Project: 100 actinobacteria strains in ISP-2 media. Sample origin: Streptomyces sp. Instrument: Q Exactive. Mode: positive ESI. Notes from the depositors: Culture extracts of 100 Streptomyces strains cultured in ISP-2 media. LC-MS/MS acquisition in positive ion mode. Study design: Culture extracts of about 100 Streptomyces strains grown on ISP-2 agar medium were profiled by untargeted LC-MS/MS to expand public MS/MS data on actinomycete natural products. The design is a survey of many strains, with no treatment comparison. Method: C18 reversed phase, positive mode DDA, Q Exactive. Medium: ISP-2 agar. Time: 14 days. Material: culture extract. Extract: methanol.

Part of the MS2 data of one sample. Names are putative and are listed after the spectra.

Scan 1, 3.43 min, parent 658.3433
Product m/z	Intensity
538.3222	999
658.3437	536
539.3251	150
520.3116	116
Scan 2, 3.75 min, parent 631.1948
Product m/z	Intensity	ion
587.2051	999	C26H33F2N2O11+ (loss of CO2)
545.1942	720	C24H31F2N2O10+ (loss of C3H2O3)
588.2086	175
546.1978	122
398.1618	118
613.1829	103	C27H31F2N2O12+ (loss of H2O)
612.2621	99
631.1952	73	C27H33F2N2O13+ (precursor)
613.2625	53
467.1843	46
569.1937	45	C26H31F2N2O10+ (loss of CH2O3)
299.0699	40
Scan 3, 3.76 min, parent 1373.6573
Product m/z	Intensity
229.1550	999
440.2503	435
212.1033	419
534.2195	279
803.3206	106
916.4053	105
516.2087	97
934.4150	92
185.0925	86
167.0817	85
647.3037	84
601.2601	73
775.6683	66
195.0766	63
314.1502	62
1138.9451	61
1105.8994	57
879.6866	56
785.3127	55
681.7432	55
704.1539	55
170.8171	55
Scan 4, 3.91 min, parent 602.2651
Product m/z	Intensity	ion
217.1340	999	C13H17N2O+
245.1290	472	C14H17N2O2+
340.1333	380	C15H22N3O4S+
116.0708	226	C5H10NO2+
360.1924	114
218.1375	66
263.1395	59	C14H19N2O3+
120.0810	51	C8H10N+
257.0959	46
246.1326	42
Scan 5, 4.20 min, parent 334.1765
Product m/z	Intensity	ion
334.1768	999	C17H24N3O4+ (precursor)
316.1667	105	C17H22N3O3+ (loss of H2O)
292.1659	96	C15H22N3O3+ (loss of C2H2O)
157.1339	89	C8H17N2O+ (loss of C9H7NO3)
180.0659	77	C9H10NO3+ (loss of C8H14N2O)
275.1395	70	C15H19N2O3+ (loss of C2H5NO)
121.0287	69	C7H5O2+
162.0553	62	C9H8NO2+ (loss of C8H16N2O2)
214.1555	58	C10H20N3O2+ (loss of C7H4O2)
128.1072	54	C7H14NO+
145.1338	45	C7H17N2O+ (loss of C10H7NO3)
155.1182	38	C8H15N2O+ (loss of C9H9NO3)
113.0598	31	C6H9O2+
178.0500	25	C9H8NO3+ (loss of C8H16N2O)
144.0448	25	C9H6NO+ (loss of C8H18N2O3)
130.0653	22	C9H8N+
120.0811	21	C8H10N+
114.0917	20	C6H12NO+
172.1447	18	C8H18N3O+ (loss of C9H6O3)
166.0865	18	C9H12NO2+ (loss of C8H12N2O2)
274.1552	18	C15H20N3O2+ (loss of C2H4O2)
101.0599	16	C5H9O2+
Scan 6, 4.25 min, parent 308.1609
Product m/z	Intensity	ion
308.1611	999	C15H22N3O4+ (precursor)
188.1397	249	C8H18N3O2+ (loss of C7H4O2)
102.0916	108	C5H12NO+
121.0286	100	C7H5O2+ (loss of C8H17N3O2)
131.1182	83	C6H15N2O+ (loss of C9H7NO3)
190.0502	63	C10H8NO3+ (loss of C5H14N2O)
141.1025	59	C7H13N2O+ (loss of C8H9NO3)
171.1131	58	C8H15N2O2+ (loss of C7H7NO2)
162.0553	53	C9H8NO2+ (loss of C6H14N2O2)
178.0502	52	C9H8NO3+ (loss of C6H14N2O)
119.1182	50	C5H15N2O+ (loss of C10H7NO3)
290.1505	37	C15H20N3O3+ (loss of H2O)
180.0659	37	C9H10NO3+ (loss of C6H12N2O)
170.1291	34	C8H16N3O+ (loss of C7H6O3)
114.0916	28	C6H12NO+ (loss of C9H10N2O3)
189.0661	26	C10H9N2O2+ (loss of C5H13NO2)
100.0759	21	C5H10NO+
275.1392	17
134.0603	16	C8H8NO+ (loss of C7H14N2O3)
153.1026	16	C8H13N2O+ (loss of C7H9NO3)
127.1232	15	C7H15N2+ (loss of C8H7NO4)
125.0600	14	C7H9O2+ (loss of C8H13N3O2)
Scan 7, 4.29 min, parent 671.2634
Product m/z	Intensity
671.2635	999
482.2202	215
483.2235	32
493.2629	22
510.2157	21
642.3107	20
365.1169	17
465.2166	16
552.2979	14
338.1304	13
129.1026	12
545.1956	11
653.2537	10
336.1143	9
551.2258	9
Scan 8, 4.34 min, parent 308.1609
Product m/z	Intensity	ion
308.1611	999	C15H22N3O4+ (precursor)
188.1397	265	C8H18N3O2+ (loss of C7H4O2)
102.0916	104	C5H12NO+
121.0286	102	C7H5O2+ (loss of C8H17N3O2)
131.1182	94	C6H15N2O+ (loss of C9H7NO3)
162.0553	71	C9H8NO2+ (loss of C6H14N2O2)
141.1024	60	C7H13N2O+ (loss of C8H9NO3)
190.0502	59	C10H8NO3+ (loss of C5H14N2O)
178.0503	53	C9H8NO3+ (loss of C6H14N2O)
171.1130	52	C8H15N2O2+ (loss of C7H7NO2)
119.1182	52	C5H15N2O+ (loss of C10H7NO3)
290.1504	35	C15H20N3O3+ (loss of H2O)
180.0660	35	C9H10NO3+ (loss of C6H12N2O)
170.1292	34	C8H16N3O+ (loss of C7H6O3)
114.0916	27	C6H12NO+ (loss of C9H10N2O3)
275.1399	27
273.1238	26	C15H17N2O3+ (loss of H2O + NH3)
189.0662	26	C10H9N2O2+ (loss of C5H13NO2)
127.1232	19	C7H15N2+ (loss of C8H7NO4)
100.0758	18	C5H10NO+
153.1028	18	C8H13N2O+ (loss of C7H9NO3)
292.1663	17
Scan 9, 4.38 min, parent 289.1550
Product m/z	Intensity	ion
188.0710	999	C11H10NO2+ (piece *C(Cc1c[nH]c2ccccc12)C(=O)O)
205.0976	384	C11H13N2O2+ (piece *NC(Cc1c[nH]c2ccccc12)C(=O)O)
159.0921	267	C10H11N2+ tryptophan immonium
243.1497	87	C15H19N2O+ (loss of CH2O2)
189.0743	56
146.0603	53	C9H8NO+ (loss of C7H13NO2)
130.0654	44	C9H8N+ indolylmethyl (quinolinium)
187.0870	40	C11H11N2O+ (loss of C5H10O2)
Scan 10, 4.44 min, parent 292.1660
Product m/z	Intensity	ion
292.1661	999	C15H22N3O3+ (precursor)
172.1448	348	C8H18N3O+ (loss of C7H4O2)
273.1239	319
162.0554	279	C9H8NO2+ (loss of C6H14N2O)
168.1023	262	C9H14NO2+ (loss of C6H8N2O)
274.1275	146
274.1555	136	C15H20N3O2+ (loss of H2O)
100.0395	121	C4H6NO2+ (loss of C11H16N2O)
275.1399	111	C15H19N2O3+ (loss of NH3)
155.1182	108	C8H15N2O+ (loss of C7H7NO2)
178.0502	82	C9H8NO3+ (loss of C6H14N2)
121.0286	76	C7H5O2+ (loss of C8H17N3O)
154.1341	68	C8H16N3+ (loss of C7H6O3)
163.0586	64
262.1558	49	C14H20N3O2+ (loss of CH2O)
115.1232	39	C6H15N2+ (loss of C9H7NO3)
190.0501	36	C10H8NO3+ (loss of C5H14N2)
188.0913	35
227.9390	31
194.1179	29	C11H16NO2+ (loss of C4H6N2O)
103.1232	27	C5H15N2+ (loss of C10H7NO3)
134.0602	27	C8H8NO+ (loss of C7H14N2O2)
Scan 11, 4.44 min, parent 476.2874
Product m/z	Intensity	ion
476.2881	999	C24H38N5O5+ (precursor)
374.1720	902	C19H24N3O5+ (loss of C5H14N2)
292.1662	391	C15H22N3O3+ (loss of C9H16N2O2)
185.1289	247	C9H17N2O2+
375.1753	97
458.2771	61	C24H36N5O4+ (loss of H2O)
168.1024	58	C9H14NO2+
339.2408	45
372.1563	45
275.1400	41	C15H19N2O3+
100.0395	39	C4H6NO2+
Scan 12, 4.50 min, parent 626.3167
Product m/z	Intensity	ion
626.3168	999	C30H45N5NaO8+ (precursor)
596.3065	120	C29H43N5NaO7+ (loss of CH2O)
237.1579	39	C11H22N2NaO2+
337.1743	27
597.3095	25
595.2943	13
496.2536	7
578.2969	5	C29H41N5NaO6+ (loss of CH4O2)
Scan 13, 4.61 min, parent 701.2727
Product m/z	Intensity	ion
701.2736	999	C35H42FN2O12+ (precursor)
581.2519	199
344.0699	146
512.2290	64
683.2646	61	C35H40FN2O11+ (loss of H2O)
412.1291	56
543.1788	44
582.2550	35
343.0615	34
361.0722	33
671.2626	33	C34H40FN2O11+ (loss of CH2O)
394.1187	33	C18H19FN2O7+•
522.2147	31
540.2255	30
397.1424	27
266.1542	27
345.0742	25
526.1524	24	C27H25FNO9+ (loss of C8H17NO3)
460.1041	21	C22H19FNO9+
129.1025	19	C6H13N2O+
330.1267	18	C25H16N+
394.2342	18
Scan 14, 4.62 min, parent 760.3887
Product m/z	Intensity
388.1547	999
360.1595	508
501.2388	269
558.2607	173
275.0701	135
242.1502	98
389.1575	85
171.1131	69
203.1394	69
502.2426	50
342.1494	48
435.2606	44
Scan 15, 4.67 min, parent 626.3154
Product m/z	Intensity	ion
626.3168	999	C30H45N5NaO8+ (precursor)
596.3062	109	C29H43N5NaO7+ (loss of CH2O)
237.1579	50	C11H22N2NaO2+
337.1742	30
597.3094	22
328.6530	11
113.0599	7	C6H9O2+
595.3459	7
596.3491	7
235.1995	7
127.0756	7	C7H11O2+
329.1539	7	C23H21O2+
335.2140	5
Scan 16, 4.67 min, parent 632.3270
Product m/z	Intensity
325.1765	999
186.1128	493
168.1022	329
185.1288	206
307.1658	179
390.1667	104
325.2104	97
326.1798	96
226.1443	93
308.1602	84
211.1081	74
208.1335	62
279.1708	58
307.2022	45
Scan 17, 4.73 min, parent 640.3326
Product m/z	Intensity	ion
640.3328	999	C31H47N5NaO8+ (precursor)
610.3224	113	C30H45N5NaO7+ (loss of CH2O)
251.1734	50	C12H24N2NaO2+
351.1898	30
611.3256	21
Scan 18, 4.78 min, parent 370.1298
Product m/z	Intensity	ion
370.1303	999	C15H25NNaO6S+ (precursor)
186.0199	434	C5H9NNaO3S+ (loss of C10H16O3)
241.0873	140	C10H18NaO3S+ (loss of C5H7NO3)
152.0321	96	C5H7NNaO3+
328.1194	78	C13H23NNaO5S+ (loss of C2H2O)
102.0552	76	C4H8NO2+
207.0997	70	C10H16NaO3+ (loss of C5H9NO3S)
239.0717	38	C10H16NaO3S+ (loss of C5H9NO3)
329.1479	37
324.0810	29
352.1197	27	C15H23NNaO5S+ (loss of H2O)
116.0707	23	C5H10NO2+
310.1088	21	C13H21NNaO4S+ (loss of C2H4O2)
123.0807	21	C8H11O+
209.0789	19	C9H14NaO4+ (loss of C6H11NO2S)
352.1667	19
149.0965	19	C10H13O+
Scan 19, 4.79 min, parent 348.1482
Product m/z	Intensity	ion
122.0272	999	C3H8NO2S+
164.0379	761	C5H10NO3S+ (loss of C10H16O3)
149.0964	545	C10H13O+ (loss of C5H13NO5S)
288.1270	405	C13H22NO4S+ (loss of C2H4O2)
121.1014	170	C9H13+
146.0273	133	C5H8NO2S+
131.0858	132	C10H11+
242.1214	100	C12H20NO2S+ (loss of C3H6O4)
167.1070	97	C10H15O2+ (loss of C5H11NO4S)
118.0323	85	C4H8NOS+
107.0857	50	C8H11+
185.1176	40	C10H17O3+ (loss of C5H9NO3S)
Scan 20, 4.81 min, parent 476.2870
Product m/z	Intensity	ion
476.2879	999	C24H38N5O5+ (precursor)
374.1719	792	C19H24N3O5+ (loss of C5H14N2)
292.1661	405	C15H22N3O3+ (loss of C9H16N2O2)
185.1288	251	C9H17N2O2+
375.1750	93
458.2776	63	C24H36N5O4+ (loss of H2O)
168.1022	61	C9H14NO2+
123.0806	39	C8H11O+
293.1701	37
339.2401	36	C17H31N4O3+ (loss of C7H7NO2)
275.1393	35	C15H19N2O3+
100.0396	34	C4H6NO2+
162.0552	33	C9H8NO2+
Scan 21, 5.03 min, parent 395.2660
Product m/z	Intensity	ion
395.2661	999	C20H35N4O4+ (precursor)
295.2498	271	C16H31N4O+ (loss of C4H4O3)
278.2233	245	C16H28N3O+ (loss of C4H7NO3)
165.1278	201	C11H17O+
377.2555	110	C20H33N4O3+ (loss of H2O)
235.2174	73	C15H27N2+ (loss of C5H8N2O4)
236.2016	62	C15H26NO+ (loss of C5H9N3O3)
115.0868	62	C5H11N2O+
114.1028	57	C5H12N3+
213.1351	49	C9H17N4O2+ (loss of C11H18O2)
109.0650	27	C7H9O+
296.2529	26
214.1190	25	C9H16N3O3+ (loss of C11H19NO)
279.2271	24
196.1087	18	C9H14N3O2+ (loss of C11H21NO2)
378.2586	16
123.0806	15	C8H11O+
166.1310	14
351.2072	11
Scan 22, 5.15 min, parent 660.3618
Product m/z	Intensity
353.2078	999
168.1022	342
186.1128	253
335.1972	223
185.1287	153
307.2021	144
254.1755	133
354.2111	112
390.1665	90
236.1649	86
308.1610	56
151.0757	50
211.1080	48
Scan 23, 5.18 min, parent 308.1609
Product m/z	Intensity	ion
308.1612	999	C15H22N3O4+ (precursor)
188.1399	272	C8H18N3O2+ (loss of C7H4O2)
102.0916	113	C5H12NO+
131.1181	109	C6H15N2O+ (loss of C9H7NO3)
121.0287	88	C7H5O2+ (loss of C8H17N3O2)
235.1811	84
267.1207	83	C12H17N3O4+•
178.0501	82	C9H8NO3+ (loss of C6H14N2O)
123.0808	77	C8H11O+ (loss of C7H11N3O3)
162.0553	67	C9H8NO2+ (loss of C6H14N2O2)
190.0502	67	C10H8NO3+ (loss of C5H14N2O)
171.1133	57	C8H15N2O2+ (loss of C7H7NO2)
150.0917	52	C9H12NO+ (loss of C6H10N2O3)
141.1025	51	C7H13N2O+ (loss of C8H9NO3)
123.1171	51	C9H15+ (loss of C6H7N3O4)
189.1638	49	C14H21+ (loss of CHN3O4)
164.1072	46	C10H14NO+ (loss of C5H8N2O3)
119.1180	43	C5H15N2O+ (loss of C10H7NO3)
136.1127	40	C9H14N+ (loss of C6H8N2O4)
114.0916	38	C6H12NO+ (loss of C9H10N2O3)
169.0866	37	C9H13O3+ (loss of C6H9N3O)
180.0658	36	C9H10NO3+ (loss of C6H12N2O)
Scan 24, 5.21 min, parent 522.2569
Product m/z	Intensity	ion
308.1611	999	C15H22N3O4+
215.1031	499	C9H15N2O4+
390.1666	104	C19H24N3O6+ (loss of C5H12N2O2)
309.1648	80
100.0395	50	C4H6NO2+
188.1397	45	C8H18N3O2+
Scan 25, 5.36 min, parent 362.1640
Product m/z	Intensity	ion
122.0272	999	C3H8NO2S+
164.0379	816	C5H10NO3S+ (loss of C11H18O3)
302.1427	445	C14H24NO4S+ (loss of C2H4O2)
163.1121	412	C11H15O+ (loss of C5H13NO5S)
135.1171	237	C10H15+
146.0273	169	C5H8NO2S+
145.1015	108	C11H13+
181.1226	106	C11H17O2+ (loss of C5H11NO4S)
118.0323	104	C4H8NOS+
256.1370	104	C13H22NO2S+ (loss of C3H6O4)
121.1014	56	C9H13+
107.0857	49	C8H11+

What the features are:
1 (658.3433): Not annotated.
2 (631.1948): Best formula C27H32F2N2O13 as [M+H]+; not identified further.
3 (1373.6573): Not annotated.
4 (602.2651): Ion C29H40N5O7S+, likely [M+H]+ of C29H39N5O7S; structure open.
Possible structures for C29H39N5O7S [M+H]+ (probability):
  CSCCC(NC(=O)C1CCC(=O)N1)C(=O)N1CCCC1C(=O)NC(Cc1ccccc1)C(=O)N1CCCC1C(=O)O (in silico) (0.22)
  not listed (0.78)
5 (334.1765): Ion C17H24N3O4+, likely [M+H]+ of C17H23N3O4; structure open.
Possible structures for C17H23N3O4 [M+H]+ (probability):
  CC(=O)NCCCCCNC(=O)C1COC(c2ccccc2O)=N1 (in silico) (0.10)
  not listed (0.90)
6 (308.1609): Best ion formula, uncertain: C15H22N3O4+.
7 (671.2634): No annotation.
8 (308.1609): Best ion formula, uncertain: C15H22N3O4+.
9 (289.1550): [M+H]+, C16H20N2O3, CCCCC(=O)NC(Cc1c[nH]c2ccccc12)C(=O)O, Trp-C5:0 [level 2]
10 (292.1660): Best ion formula, uncertain: C15H22N3O3+.
11 (476.2874): Ion C24H38N5O5+, likely [M+H]+ of C24H37N5O5; structure open.
Possible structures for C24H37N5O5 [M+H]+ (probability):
  NCCCCCNC(=O)CCC(=O)NCCCCCNC(=O)C1COC(c2ccccc2O)=N1 (in silico) (0.13)
  not listed (0.87)
12 (626.3167): Ion C30H45N5NaO8+, likely [M+Na]+ of C30H45N5O8; structure open.
13 (701.2727): Formula only (level 4): C35H41FN2O12, [M+H]+.
14 (760.3887): No annotation.
15 (626.3154): Ion C30H45N5NaO8+, likely [M+Na]+ of C30H45N5O8; structure open.
16 (632.3270): No confident match or formula.
17 (640.3326): Ion C31H47N5NaO8+, likely [M+Na]+ of C31H47N5O8; structure open.
18 (370.1298): Ion C15H25NNaO6S+, likely [M+Na]+ of C15H25NO6S; structure open.
19 (348.1482): Ion C15H26NO6S+, likely [M+H]+ of C15H25NO6S; structure open.
20 (476.2870): Ion C24H38N5O5+, likely [M+H]+ of C24H37N5O5; structure open.
Possible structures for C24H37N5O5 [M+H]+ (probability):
  NCCCCCNC(=O)CCC(=O)NCCCCCNC(=O)C1COC(c2ccccc2O)=N1 (in silico) (0.13)
  not listed (0.87)
21 (395.2660): Ion C20H35N4O4+, likely [M+H]+ of C20H34N4O4; structure open.
22 (660.3618): Unknown.
23 (308.1609): Best ion formula, uncertain: C15H22N3O4+.
24 (522.2569): Ion C24H36N5O8+, likely [M+H]+ of C24H35N5O8; structure open. Likely class: Carboxylic acids and derivatives.
25 (362.1640): Ion C16H28NO6S+, likely [M+H]+ of C16H27NO6S; structure open.
